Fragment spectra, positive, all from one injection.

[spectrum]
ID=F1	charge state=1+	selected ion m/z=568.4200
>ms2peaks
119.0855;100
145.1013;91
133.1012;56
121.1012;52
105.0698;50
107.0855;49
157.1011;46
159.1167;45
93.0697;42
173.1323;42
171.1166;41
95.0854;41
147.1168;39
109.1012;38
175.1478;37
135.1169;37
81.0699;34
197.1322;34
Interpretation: The ion is C30H59NNaO7+. This ion alone may not settle the call. Observed at 5.8 min.
Assigned peaks: 81.0699 C6H9+; 93.0697 C7H9+; 95.0854 C7H11+; 105.0698 C8H9+; 107.0855 C8H11+; 109.1012 C8H13+; 119.0855 C9H11+; 121.1012 C9H13+; 133.1012 C10H13+; 135.1169 C10H15+; 145.1013 C11H13+; 147.1168 C11H15+; 157.1011 C12H13+; 159.1167 C12H15+; 171.1166 C13H15+; 173.1323 C13H17+; 175.1478 C13H19+; 197.1322 C15H17+

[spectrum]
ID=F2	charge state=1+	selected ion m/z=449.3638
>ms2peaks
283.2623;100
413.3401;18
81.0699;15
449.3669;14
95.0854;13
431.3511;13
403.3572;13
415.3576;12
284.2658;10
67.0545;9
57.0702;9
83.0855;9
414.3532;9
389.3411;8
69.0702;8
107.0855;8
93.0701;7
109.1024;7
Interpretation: Precursor ion composition C28H49O4+; no structure assigned. Observed at 5.7 min.
Assigned peaks: 57.0702 C4H9+; 67.0545 C5H7+; 69.0702 C5H9+; 81.0699 C6H9+; 83.0855 C6H11+; 93.0701 C7H9+; 95.0854 C7H11+; 107.0855 C8H11+; 109.1024 C8H13+; 283.2623 C18H35O2+; 389.3411 C26H45O2+; 403.3572 C27H47O2+; 413.3401 C28H45O2+; 431.3511 C28H47O3+; 449.3669 C28H49O4+ precursor

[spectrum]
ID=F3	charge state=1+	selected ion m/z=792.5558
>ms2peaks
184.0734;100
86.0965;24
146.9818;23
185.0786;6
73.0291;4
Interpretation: Best ion formula, uncertain: C45H79NO8P+. Observed at 7.1 min.
Assigned peaks: 73.0291 C3H5O2+; 86.0965 C5H12N+; 184.0734 C5H15NO4P+

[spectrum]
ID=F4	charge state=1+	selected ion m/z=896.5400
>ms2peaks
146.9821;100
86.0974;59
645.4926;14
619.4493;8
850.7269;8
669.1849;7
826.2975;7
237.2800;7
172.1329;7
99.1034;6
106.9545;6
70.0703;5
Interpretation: Not annotated. Observed at 6.4 min.

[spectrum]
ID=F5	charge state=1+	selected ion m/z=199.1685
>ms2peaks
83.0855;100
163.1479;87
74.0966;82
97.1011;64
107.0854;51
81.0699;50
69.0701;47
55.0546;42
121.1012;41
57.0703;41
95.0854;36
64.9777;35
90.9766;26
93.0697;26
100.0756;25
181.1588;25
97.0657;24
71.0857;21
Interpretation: The ion is C12H23O2+. Observed at 5.9 min.
Assigned peaks: 55.0546 C4H7+; 57.0703 C4H9+; 69.0701 C5H9+; 71.0857 C5H11+; 81.0699 C6H9+; 83.0855 C6H11+; 93.0697 C7H9+; 95.0854 C7H11+; 97.0657 C6H9O+; 97.1011 C7H13+; 107.0854 C8H11+; 121.1012 C9H13+; 163.1479 C12H19+; 181.1588 C12H21O+
Candidates, with the chance of each: 5-Dodecanolide, CCCCCCCC1CCCC(=O)O1 as [M+H]+: 30%; 3-hydroxylauric acid, CCCCCCCCCC(O)CC(=O)O as [M+H-H2O]+: 3%; other: 67%

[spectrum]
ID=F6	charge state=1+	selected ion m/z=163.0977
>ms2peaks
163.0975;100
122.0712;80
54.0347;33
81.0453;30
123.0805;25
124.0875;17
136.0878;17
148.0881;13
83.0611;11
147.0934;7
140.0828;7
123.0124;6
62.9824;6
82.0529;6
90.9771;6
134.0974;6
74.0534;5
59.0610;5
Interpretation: The ion is C8H11N4+. Observed at 6.7 min.
Assigned peaks: 54.0347 C3H4N+; 59.0610 C2H7N2+; 81.0453 C4H5N2+; 83.0611 C4H7N2+; 122.0712 C6H8N3+; 124.0875 C6H10N3+; 136.0878 C7H10N3+; 163.0975 C8H11N4+ precursor

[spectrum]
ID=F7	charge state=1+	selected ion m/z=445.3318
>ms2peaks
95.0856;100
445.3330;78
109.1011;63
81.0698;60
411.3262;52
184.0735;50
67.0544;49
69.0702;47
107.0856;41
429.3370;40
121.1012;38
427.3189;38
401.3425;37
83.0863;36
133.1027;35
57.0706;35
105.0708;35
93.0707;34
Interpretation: Precursor ion composition C28H45O4+; no structure assigned. Observed at 5.6 min.
Assigned peaks: 57.0706 C4H9+; 67.0544 C5H7+; 69.0702 C5H9+; 81.0698 C6H9+; 83.0863 C6H11+; 93.0707 C7H9+; 95.0856 C7H11+; 105.0708 C8H9+; 107.0856 C8H11+; 109.1011 C8H13+; 121.1012 C9H13+; 401.3425 C27H45O2+; 427.3189 C28H43O3+; 445.3330 C28H45O4+ precursor

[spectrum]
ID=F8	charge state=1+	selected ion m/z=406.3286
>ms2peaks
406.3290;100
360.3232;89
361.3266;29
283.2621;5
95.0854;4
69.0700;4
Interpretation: Likely formula C23H45NO3 ([M+Na]+, ion C23H45NNaO3+). This ion alone may not settle the call. Observed at 5.7 min.
Assigned peaks: 69.0700 C5H9+; 95.0854 C7H11+; 283.2621 C18H35O2+; 360.3232 C22H43NNaO+; 406.3290 C23H45NNaO3+ precursor

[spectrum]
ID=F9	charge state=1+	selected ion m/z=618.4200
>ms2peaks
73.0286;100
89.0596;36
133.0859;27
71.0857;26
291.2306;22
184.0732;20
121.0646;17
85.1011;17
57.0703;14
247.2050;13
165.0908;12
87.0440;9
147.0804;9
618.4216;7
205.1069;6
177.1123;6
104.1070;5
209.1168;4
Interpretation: Best ion formula, uncertain: C32H60NO10+. Observed at 5.5 min.
Assigned peaks: 57.0703 C4H9+; 71.0857 C5H11+; 73.0286 C3H5O2+; 85.1011 C6H13+; 87.0440 C4H7O2+; 89.0596 C4H9O2+; 121.0646 C8H9O+; 133.0859 C6H13O3+; 147.0804 C10H11O+; 165.0908 C10H13O2+; 177.1123 C8H17O4+; 205.1069 C9H17O5+; 209.1168 C12H17O3+; 247.2050 C17H27O+; 291.2306 C19H31O2+; 618.4216 C32H60NO10+ precursor

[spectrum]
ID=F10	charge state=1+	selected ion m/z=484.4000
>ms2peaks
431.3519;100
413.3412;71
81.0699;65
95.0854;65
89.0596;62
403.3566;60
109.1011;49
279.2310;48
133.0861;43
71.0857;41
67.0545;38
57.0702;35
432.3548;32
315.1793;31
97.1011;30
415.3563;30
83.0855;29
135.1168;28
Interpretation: Likely formula C28H50O5 ([M+NH4]+, ion C28H54NO5+). Observed at 5.5 min.
Assigned peaks: 57.0702 C4H9+; 67.0545 C5H7+; 71.0857 C5H11+; 81.0699 C6H9+; 83.0855 C6H11+; 95.0854 C7H11+; 97.1011 C7H13+; 109.1011 C8H13+; 135.1168 C10H15+; 279.2310 C18H31O2+; 403.3566 C27H47O2+; 413.3412 C28H45O2+; 431.3519 C28H47O3+

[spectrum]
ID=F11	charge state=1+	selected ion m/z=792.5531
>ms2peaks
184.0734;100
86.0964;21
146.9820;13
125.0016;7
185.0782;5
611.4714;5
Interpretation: Best ion formula, uncertain: C45H79NO8P+. Observed at 6.2 min.
Assigned peaks: 86.0964 C5H12N+; 184.0734 C5H15NO4P+

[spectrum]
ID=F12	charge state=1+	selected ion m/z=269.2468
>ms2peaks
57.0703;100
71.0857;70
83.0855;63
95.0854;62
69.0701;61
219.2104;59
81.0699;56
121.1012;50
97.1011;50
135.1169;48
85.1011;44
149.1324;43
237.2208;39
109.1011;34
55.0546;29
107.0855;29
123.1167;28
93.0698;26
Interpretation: The ion is C17H33O2+. Observed at 5.4 min.
Assigned peaks: 55.0546 C4H7+; 57.0703 C4H9+; 69.0701 C5H9+; 71.0857 C5H11+; 81.0699 C6H9+; 83.0855 C6H11+; 85.1011 C6H13+; 93.0698 C7H9+; 95.0854 C7H11+; 97.1011 C7H13+; 107.0855 C8H11+; 109.1011 C8H13+; 121.1012 C9H13+; 123.1167 C9H15+; 135.1169 C10H15+; 219.2104 C16H27+; 237.2208 C16H29O+

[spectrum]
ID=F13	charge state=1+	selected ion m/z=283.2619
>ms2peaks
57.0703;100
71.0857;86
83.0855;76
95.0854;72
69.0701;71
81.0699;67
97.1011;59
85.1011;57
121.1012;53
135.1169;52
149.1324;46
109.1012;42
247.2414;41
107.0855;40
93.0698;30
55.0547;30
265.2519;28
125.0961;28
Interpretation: The ion is C18H35O2+. Observed at 5.3 min.
Assigned peaks: 55.0547 C4H7+; 57.0703 C4H9+; 69.0701 C5H9+; 71.0857 C5H11+; 81.0699 C6H9+; 83.0855 C6H11+; 85.1011 C6H13+; 93.0698 C7H9+; 95.0854 C7H11+; 97.1011 C7H13+; 107.0855 C8H11+; 109.1012 C8H13+; 121.1012 C9H13+; 125.0961 C8H13O+; 135.1169 C10H15+; 149.1324 C11H17+; 247.2414 C18H31+; 265.2519 C18H33O+

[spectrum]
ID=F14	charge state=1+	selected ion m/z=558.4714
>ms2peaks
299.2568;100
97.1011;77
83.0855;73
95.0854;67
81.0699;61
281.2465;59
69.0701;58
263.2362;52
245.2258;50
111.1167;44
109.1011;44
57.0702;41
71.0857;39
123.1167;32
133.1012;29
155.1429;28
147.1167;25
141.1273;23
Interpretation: Likely formula C32H60O6 ([M+NH4]+, ion C32H64NO6+). Likely class: Fatty Acyls. Observed at 5.7 min.
Assigned peaks: 57.0702 C4H9+; 69.0701 C5H9+; 71.0857 C5H11+; 81.0699 C6H9+; 83.0855 C6H11+; 95.0854 C7H11+; 97.1011 C7H13+; 109.1011 C8H13+; 111.1167 C8H15+; 123.1167 C9H15+; 133.1012 C10H13+; 141.1273 C9H17O+; 147.1167 C11H15+; 155.1429 C10H19O+; 245.2258 C18H29+; 263.2362 C18H31O+; 281.2465 C18H33O2+; 299.2568 C18H35O3+

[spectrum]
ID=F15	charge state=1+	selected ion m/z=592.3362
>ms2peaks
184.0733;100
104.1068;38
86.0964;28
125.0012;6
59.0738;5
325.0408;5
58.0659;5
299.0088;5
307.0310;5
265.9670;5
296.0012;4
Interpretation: The ion is C30H52NNaO7P+. Likely class: Glycerophospholipids. This ion alone may not settle the call. Observed at 5.1 min.
Assigned peaks: 58.0659 C3H8N+; 86.0964 C5H12N+; 104.1068 C5H14NO+

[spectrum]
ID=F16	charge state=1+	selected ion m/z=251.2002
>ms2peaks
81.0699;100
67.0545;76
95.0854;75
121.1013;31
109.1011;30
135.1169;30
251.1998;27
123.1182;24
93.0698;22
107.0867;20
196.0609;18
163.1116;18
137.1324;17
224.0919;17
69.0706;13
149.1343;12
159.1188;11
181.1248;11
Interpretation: The ion is C16H27O2+. Likely class: Fatty Acyls. Observed at 5.8 min.
Assigned peaks: 67.0545 C5H7+; 69.0706 C5H9+; 81.0699 C6H9+; 93.0698 C7H9+; 95.0854 C7H11+; 107.0867 C8H11+; 109.1011 C8H13+; 121.1013 C9H13+; 135.1169 C10H15+; 137.1324 C10H17+; 163.1116 C11H15O+; 251.1998 C16H27O2+ precursor

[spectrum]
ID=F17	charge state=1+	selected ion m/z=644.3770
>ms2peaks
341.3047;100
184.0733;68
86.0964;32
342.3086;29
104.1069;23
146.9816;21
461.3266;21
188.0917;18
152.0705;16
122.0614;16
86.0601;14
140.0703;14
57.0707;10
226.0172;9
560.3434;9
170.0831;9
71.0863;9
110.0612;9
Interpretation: The ion is C29H59NO12P+. Likely class: Glycerophospholipids. Observed at 5.3 min.
Assigned peaks: 57.0707 C4H9+; 71.0863 C5H11+; 86.0601 C4H8NO+; 86.0964 C5H12N+; 104.1069 C5H14NO+; 110.0612 C6H8NO+; 140.0703 C7H10NO2+; 152.0705 C8H10NO2+; 184.0733 C5H15NO4P+; 188.0917 C8H14NO4+; 341.3047 C21H41O3+; 461.3266 C28H45O5+
Candidates for C29H58NO12P [M+H]+, with the chance of each: CCCCCCCCCCCCCCCCCC(=O)OC(CO)COP(=O)(O)OCCNCC1(O)OCC(O)C(O)C1O: 10%; CCCCCCCCCCCCCCCCCC(=O)OCC(O)COP(=O)(O)OCCNCC1(O)OCC(O)C(O)C1O: 9%; CCCCCCCCCCCCCCCCCC(=O)OCC(O)COP(=O)(O)OCCNC1OC(CO)C(O)C(O)C1O (in silico): 4%; CCCCCCCCCCCCCCCCCC(=O)OC(CO)COP(=O)(O)OCCNC1OC(CO)C(O)C(O)C1O (in silico): 3%; other: 74%

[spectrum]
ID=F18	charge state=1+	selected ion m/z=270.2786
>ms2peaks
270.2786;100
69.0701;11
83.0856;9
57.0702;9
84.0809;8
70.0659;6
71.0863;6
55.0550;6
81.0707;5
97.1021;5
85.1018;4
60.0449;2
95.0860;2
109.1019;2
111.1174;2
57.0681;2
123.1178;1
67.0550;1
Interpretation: The ion is C17H36NO+. Observed at 5.8 min.
Assigned peaks: 55.0550 C4H7+; 57.0702 C4H9+; 60.0449 C2H6NO+; 67.0550 C5H7+; 69.0701 C5H9+; 70.0659 C4H8N+; 71.0863 C5H11+; 81.0707 C6H9+; 83.0856 C6H11+; 84.0809 C5H10N+; 85.1018 C6H13+; 95.0860 C7H11+; 97.1021 C7H13+; 109.1019 C8H13+; 111.1174 C8H15+; 123.1178 C9H15+; 270.2786 C17H36NO+ precursor

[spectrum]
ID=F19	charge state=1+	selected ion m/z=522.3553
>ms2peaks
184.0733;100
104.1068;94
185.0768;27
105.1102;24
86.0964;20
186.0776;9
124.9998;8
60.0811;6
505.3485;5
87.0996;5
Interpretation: Level 3: LPC 18:1 | C26H52NO7P | [M+H]+. Observed at 5.2 min.
Assigned peaks: 60.0811 C3H10N+; 86.0964 C5H12N+; 104.1068 C5H14NO+; 124.9998 C2H6O4P+; 184.0733 C5H15NO4P+

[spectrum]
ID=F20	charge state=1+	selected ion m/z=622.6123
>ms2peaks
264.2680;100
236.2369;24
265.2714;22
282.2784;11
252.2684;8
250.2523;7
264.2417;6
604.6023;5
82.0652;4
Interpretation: Level 3: Cer 18:1;O2/22:0 | C40H79NO3 | [M+H]+. Double-bond positions are not determined. Observed at 6.6 min.
Assigned peaks: 82.0652 C5H8N+; 236.2369 C16H30N+; 250.2523 C17H32N+; 252.2684 C17H34N+; 264.2680 C18H34N+; 282.2784 C18H36NO+; 604.6023 C40H78NO2+

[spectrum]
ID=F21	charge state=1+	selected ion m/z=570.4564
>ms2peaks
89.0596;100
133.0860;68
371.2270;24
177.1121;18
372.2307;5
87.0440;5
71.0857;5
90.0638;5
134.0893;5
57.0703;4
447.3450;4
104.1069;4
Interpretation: Likely formula C29H60O9 ([M+NH4]+, ion C29H64NO9+). Likely class: Organooxygen compounds. Observed at 5.5 min.
Assigned peaks: 57.0703 C4H9+; 71.0857 C5H11+; 87.0440 C4H7O2+; 89.0596 C4H9O2+; 133.0860 C6H13O3+; 177.1121 C8H17O4+; 371.2270 C16H35O9+
Candidates for C29H60O9 [M+NH4]+, with the chance of each: CCCCCCCCCCCC(C)OCCOCCOCCOCCOCCOCCOCCOCCO: 26%; CCCCCCCCCCCCCOCCOCCOCCOCCOCCOCCOCCOCCO: 14%; CCCCCCCCCCC(CC)OCCOCCOCCOCCOCCOCCOCCOCCO (in silico): 4%; CCCCCCC(CCCCCC)OCCOCCOCCOCCOCCOCCOCCOCCO (in silico): 3%; other: 53%

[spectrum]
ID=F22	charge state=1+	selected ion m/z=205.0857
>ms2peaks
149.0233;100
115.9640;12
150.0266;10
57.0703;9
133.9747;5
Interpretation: The ion is C12H13O3+. Observed at 5.3 min.
Assigned peaks: 57.0703 C4H9+; 149.0233 C8H5O3+
Candidates for C12H14O4 [M+H-H2O]+, with the chance of each: Monobutyl phthalate, CCCCOC(=O)c1ccccc1C(=O)O: 40%; other: 60%

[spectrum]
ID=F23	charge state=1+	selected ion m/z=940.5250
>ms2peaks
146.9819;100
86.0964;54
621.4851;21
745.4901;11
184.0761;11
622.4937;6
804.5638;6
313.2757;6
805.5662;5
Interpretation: Unknown. Observed at 6.0 min.

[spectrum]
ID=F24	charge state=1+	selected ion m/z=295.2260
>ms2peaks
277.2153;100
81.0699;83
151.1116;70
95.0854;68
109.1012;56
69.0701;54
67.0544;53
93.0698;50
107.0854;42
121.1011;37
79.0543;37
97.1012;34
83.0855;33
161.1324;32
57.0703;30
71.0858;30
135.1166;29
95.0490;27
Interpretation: The ion is C18H31O3+. Observed at 5.2 min.
Assigned peaks: 57.0703 C4H9+; 67.0544 C5H7+; 69.0701 C5H9+; 71.0858 C5H11+; 79.0543 C6H7+; 81.0699 C6H9+; 83.0855 C6H11+; 93.0698 C7H9+; 95.0490 C6H7O+; 95.0854 C7H11+; 97.1012 C7H13+; 107.0854 C8H11+; 109.1012 C8H13+; 121.1011 C9H13+; 135.1166 C10H15+; 151.1116 C10H15O+; 161.1324 C12H17+; 277.2153 C18H29O2+

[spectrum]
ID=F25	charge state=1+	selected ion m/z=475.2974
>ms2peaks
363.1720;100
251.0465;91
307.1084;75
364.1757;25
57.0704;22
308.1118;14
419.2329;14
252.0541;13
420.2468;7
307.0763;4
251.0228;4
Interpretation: Likely formula C28H43O4P ([M+H]+, ion C28H44O4P+). Likely class: Organic phosphoric acids and derivatives. Observed at 6.4 min.
Assigned peaks: 57.0704 C4H9+; 251.0465 C12H12O4P+; 307.1084 C16H20O4P+; 363.1720 C20H28O4P+; 419.2329 C24H36O4P+
Candidates for C28H43O4P [M+H]+, with the chance of each: bis(2,4-ditert-butylphenyl) hydrogen phosphate, CC(C)(C)c1ccc(OP(=O)(O)Oc2ccc(C(C)(C)C)cc2C(C)(C)C)c(C(C)(C)C)c1: 30%; bis(2,6-ditert-butylphenyl) hydrogen phosphate, CC(C)(C)c1cccc(C(C)(C)C)c1OP(=O)(O)Oc1c(C(C)(C)C)cccc1C(C)(C)C: 7%; CC(C)(C)CC(C)(C)c1ccc(OP(=O)(O)Oc2ccc(C(C)(C)CC(C)(C)C)cc2)cc1: 4%; bis(3,5-ditert-butylphenyl) hydrogen phosphate, CC(C)(C)c1cc(OP(=O)(O)Oc2cc(C(C)(C)C)cc(C(C)(C)C)c2)cc(C(C)(C)C)c1: 3%; other: 56%

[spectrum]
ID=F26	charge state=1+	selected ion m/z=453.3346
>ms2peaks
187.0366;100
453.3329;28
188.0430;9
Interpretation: The ion is C28H46NaO3+. This ion alone may not settle the call. Observed at 6.5 min.
Assigned peaks: 187.0366 C9H8NaO3+; 453.3329 C28H46NaO3+ precursor

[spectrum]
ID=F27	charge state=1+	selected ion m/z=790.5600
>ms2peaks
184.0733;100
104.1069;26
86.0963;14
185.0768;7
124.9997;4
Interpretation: Likely formula C42H80NO10P ([M+H]+, ion C42H81NO10P+). Likely class: Glycerophospholipids. Observed at 5.1 min.
Assigned peaks: 86.0963 C5H12N+; 104.1069 C5H14NO+; 124.9997 C2H6O4P+; 184.0733 C5H15NO4P+

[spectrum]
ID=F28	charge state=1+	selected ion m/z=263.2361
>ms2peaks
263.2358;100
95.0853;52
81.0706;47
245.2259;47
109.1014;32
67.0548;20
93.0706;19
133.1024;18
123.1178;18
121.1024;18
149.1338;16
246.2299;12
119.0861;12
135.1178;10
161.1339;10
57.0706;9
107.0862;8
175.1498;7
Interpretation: The ion is C18H31O+. Likely class: Fatty Acyls. Observed at 5.9 min.
Assigned peaks: 57.0706 C4H9+; 67.0548 C5H7+; 81.0706 C6H9+; 93.0706 C7H9+; 95.0853 C7H11+; 107.0862 C8H11+; 109.1014 C8H13+; 119.0861 C9H11+; 121.1024 C9H13+; 123.1178 C9H15+; 133.1024 C10H13+; 135.1178 C10H15+; 245.2259 C18H29+; 263.2358 C18H31O+ precursor

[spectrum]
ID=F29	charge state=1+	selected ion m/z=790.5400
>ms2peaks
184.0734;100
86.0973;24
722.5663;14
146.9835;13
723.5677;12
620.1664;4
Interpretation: Best ion formula, uncertain: C45H77NO8P+. Observed at 6.3 min.
Assigned peaks: 86.0973 C5H12N+; 146.9835 C4H4O4P+; 184.0734 C5H15NO4P+

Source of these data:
Source: Homo sapiens
MS platform: Q Exactive
Preparation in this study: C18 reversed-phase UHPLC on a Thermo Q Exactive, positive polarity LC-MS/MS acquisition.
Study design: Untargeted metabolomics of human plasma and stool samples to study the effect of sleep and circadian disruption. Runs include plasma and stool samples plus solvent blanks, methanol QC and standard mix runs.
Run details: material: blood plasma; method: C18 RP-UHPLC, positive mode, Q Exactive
Data set: ONR HumanStudy
Keywords: Sleep
MassIVE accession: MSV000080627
